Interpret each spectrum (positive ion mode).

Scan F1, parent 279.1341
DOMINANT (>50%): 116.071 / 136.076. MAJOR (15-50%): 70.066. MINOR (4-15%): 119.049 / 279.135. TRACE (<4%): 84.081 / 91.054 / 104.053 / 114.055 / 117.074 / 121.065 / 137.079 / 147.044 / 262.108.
Neutral formula C14H18N2O4 ([M+H]+); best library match tyrosyl-proline, SMILES NC(Cc1ccc(O)cc1)C(=O)N1CCCC1C(=O)O. RT 29 s.
Peak assignments: 279.135 precursor; 262.108 C14H16NO4+ loss of NH3; 147.044 C9H7O2+ loss of C5H12N2O2; 136.076 C8H10NO+ tyrosine immonium; 121.065 C8H9O+ loss of C6H10N2O3; 119.049 C8H7O+ loss of C6H12N2O3; 116.071 C5H10NO2+ loss of C9H9NO2; 114.055 C5H8NO2+ loss of C9H11NO2; 91.054 C7H7+ benzyl/tropylium; 84.081 C5H10N+ loss of C9H9NO4; 70.066 C4H8N+ pyrrolinium (proline/pyrrolidine immonium)

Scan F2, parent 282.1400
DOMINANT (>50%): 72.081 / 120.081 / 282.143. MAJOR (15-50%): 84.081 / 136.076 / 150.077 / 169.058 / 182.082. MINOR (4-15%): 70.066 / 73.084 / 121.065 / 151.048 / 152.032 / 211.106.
The ion is C8H20N5O6+. May be an in-source fragment. Confidence 0.95. RT 27 s.
Peak assignments: 282.143 precursor; 84.081 C5H10N+ loss of C3H10N4O6; 72.081 C4H10N+; 70.066 C4H8N+

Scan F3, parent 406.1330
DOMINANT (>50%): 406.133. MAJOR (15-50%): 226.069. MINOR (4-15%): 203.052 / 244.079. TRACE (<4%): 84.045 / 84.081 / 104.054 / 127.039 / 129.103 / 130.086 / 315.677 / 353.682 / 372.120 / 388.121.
Glycan Lacto-N-biose, CC(=O)NC1C(O)OC(CO)C(O)C1OC1OC(CO)C(O)C(O)C1O or a close isomer (C14H25NO11, [M+Na]+). Confidence 0.92. RT 16 s.
Peak assignments: 406.133 precursor; 388.121 C14H23NNaO10+ loss of H2O; 244.079 C8H15NNaO6+ loss of C6H10O5; 226.069 C8H13NNaO5+ loss of C6H12O6; 203.052 C6H12NaO6+; 130.086 C6H12NO2+; 84.081 C5H10N+; 84.045 C4H6NO+
Candidates for C14H25NO11 [M+Na]+, with the chance of each: GlcNAcbeta1-3Galbeta, CC(=O)NC1C(OC2C(O)C(O)OC(CO)C2O)OC(CO)C(O)C1O (18%); beta-GalNAc-(1->4)-Gal, CC(=O)NC1C(OC2C(CO)OC(O)C(O)C2O)OC(CO)C(O)C1O (6%); Glycan Lacto-N-biose, CC(=O)NC1C(O)OC(CO)C(O)C1OC1OC(CO)C(O)C(O)C1O (4%); 1D-myo-inositol 2-acetamido-2-deoxy-glucopyranoside, CC(=O)NC1C(OC2C(O)C(O)C(O)C(O)C2O)OC(CO)C(O)C1O (3%); CC(=O)NC1C(CO)OC(O)C(O)C1OC1OC(CO)C(O)C(O)C1O (3%); other (66%)

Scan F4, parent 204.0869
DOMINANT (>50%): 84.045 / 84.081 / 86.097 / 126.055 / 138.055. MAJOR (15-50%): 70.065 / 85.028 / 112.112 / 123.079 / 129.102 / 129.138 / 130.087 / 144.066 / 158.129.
The ion is C8H14NO5+. Confidence 1.00. RT 24 s.
Peak assignments: 144.066 C6H10NO3+ loss of C2H4O2; 138.055 C7H8NO2+ loss of CH6O3; 130.087 C6H12NO2+ loss of C2H2O3; 126.055 C6H8NO2+ loss of C2H6O3; 86.097 C5H12N+ loss of C3H2O5; 85.028 C4H5O2+ loss of C4H9NO3; 84.081 C5H10N+ loss of C3H4O5; 84.045 C4H6NO+ loss of C4H8O4; 70.065 C4H8N+ loss of C4H6O5

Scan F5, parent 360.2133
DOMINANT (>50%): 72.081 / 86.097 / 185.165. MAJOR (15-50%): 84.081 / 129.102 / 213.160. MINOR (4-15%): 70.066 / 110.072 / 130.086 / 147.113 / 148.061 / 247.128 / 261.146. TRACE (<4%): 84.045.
Ion C16H30N3O6+, likely [M+H]+ of C16H29N3O6; structure open. Confidence 0.95. RT 33 s.
Peak assignments: 261.146 C11H21N2O5+ loss of C5H9NO; 247.128 C10H19N2O5+ loss of C6H11NO; 213.160 C11H21N2O2+ loss of C5H9NO4; 185.165 C10H21N2O+ loss of C6H9NO5; 148.061 C5H10NO4+; 147.113 C6H15N2O2+; 130.086 C6H12NO2+; 129.102 C6H13N2O+; 110.072 C5H8N3+; 86.097 C5H12N+; 84.081 C5H10N+; 72.081 C4H10N+; 70.066 C4H8N+
Candidates for C16H29N3O6 [M+H]+, with the chance of each: Ile-Val-Glu, CCC(C)C(N)C(=O)NC(C(=O)NC(CCC(=O)O)C(=O)O)C(C)C (48%); Leu-Val-Glu, CC(C)CC(N)C(=O)NC(C(=O)NC(CCC(=O)O)C(=O)O)C(C)C (6%); Val-Ile-Glu, CCC(C)C(NC(=O)C(N)C(C)C)C(=O)NC(CCC(=O)O)C(=O)O (4%); other (42%)

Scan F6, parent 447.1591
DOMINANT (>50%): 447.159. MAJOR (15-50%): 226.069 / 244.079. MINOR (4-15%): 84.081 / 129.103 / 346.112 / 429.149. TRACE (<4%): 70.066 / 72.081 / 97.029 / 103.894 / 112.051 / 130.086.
Ion C16H28N2NaO11+, likely [M+Na]+ of C16H28N2O11; structure open. Confidence 0.97. RT 17 s.
Peak assignments: 447.159 precursor; 429.149 C16H26N2NaO10+ loss of H2O; 346.112 C12H21NNaO9+ loss of C4H7NO2; 244.079 C8H15NNaO6+; 226.069 C8H13NNaO5+; 130.086 C6H12NO2+; 129.103 C6H13N2O+; 97.029 C5H5O2+; 84.081 C5H10N+; 72.081 C4H10N+; 70.066 C4H8N+
Candidates for C16H28N2O11 [M+Na]+, with the chance of each: NAGOS-2, CC(=O)NC1C(O)OC(CO)C(OC2OC(CO)C(O)C(O)C2NC(C)=O)C1O (48%); CC(=O)NC1C(O)OC(COC2OC(CO)C(O)C(O)C2NC(C)=O)C(O)C1O (10%); GlcpNAc-(1->3)-GalpNAc, CC(=O)NC1C(OC2C(O)C(CO)OC(O)C2NC(C)=O)OC(CO)C(O)C1O (6%); N-Acetylgalactosaminyl-1-4-N-acetylglucosamine, CC(=O)NC(C=O)C(O)C(OC1OC(CO)C(O)C(O)C1NC(C)=O)C(O)CO (6%); CC(=O)NC1C(O)OC(CO)C(OC2C(CO)OC(O)C(NC(C)=O)C2O)C1O (5%); other (25%)

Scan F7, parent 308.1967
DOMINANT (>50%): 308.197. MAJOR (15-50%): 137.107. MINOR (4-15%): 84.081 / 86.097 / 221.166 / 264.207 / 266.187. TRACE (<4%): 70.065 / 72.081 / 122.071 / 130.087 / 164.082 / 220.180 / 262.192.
Ion C16H26N3O3+, likely [M+H]+ of C16H25N3O3; structure open. Confidence 0.92. RT 30 s.
Peak assignments: 308.197 precursor; 266.187 C14H24N3O2+ loss of C2H2O; 264.207 C15H26N3O+ loss of CO2; 262.192 C15H24N3O+ loss of CH2O2; 221.166 C13H21N2O+ loss of C3H5NO2; 220.180 C13H22N3+ loss of C3H4O3; 164.082 C8H10N3O+ loss of C8H16O2; 137.107 C8H13N2+ loss of C8H13NO3; 130.087 C6H12NO2+ loss of C10H14N2O; 122.071 C6H8N3+ loss of C10H18O3; 86.097 C5H12N+; 84.081 C5H10N+; 72.081 C4H10N+; 70.065 C4H8N+
Candidates for C16H25N3O3 [M+H]+, with the chance of each: CC(=O)NC(CCCCNCCCc1cccnc1)C(=O)O (in silico) (15%); CC(=O)NC(CCCCN=c1cc(C)n(C)c(C)c1)C(=O)O (in silico) (3%); other (82%)

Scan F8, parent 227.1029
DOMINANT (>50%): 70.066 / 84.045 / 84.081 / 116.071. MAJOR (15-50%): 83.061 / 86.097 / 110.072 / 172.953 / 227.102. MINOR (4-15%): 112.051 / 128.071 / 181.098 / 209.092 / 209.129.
Ion C10H15N2O4+, likely [M+H]+ of C10H14N2O4; structure open. Class: Carboxylic acids and derivatives. Confidence 0.90. RT 23 s.
Peak assignments: 227.102 precursor; 209.092 C10H13N2O3+ loss of H2O; 181.098 C9H13N2O2+ loss of CH2O2; 128.071 C6H10NO2+ loss of C4H5NO2; 116.071 C5H10NO2+ loss of C5H5NO2; 86.097 C5H12N+ loss of C5H3NO4; 84.081 C5H10N+ loss of C5H5NO4; 84.045 C4H6NO+ loss of C6H9NO3; 83.061 C4H7N2+ loss of C6H8O4; 70.066 C4H8N+ loss of C6H7NO4

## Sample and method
Species: Mus musculus
Instrument: Q Exactive
Extract: methanol-water (1:1)
Method: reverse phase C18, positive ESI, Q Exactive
Title: ABX 3D Mouse Plates 1-16
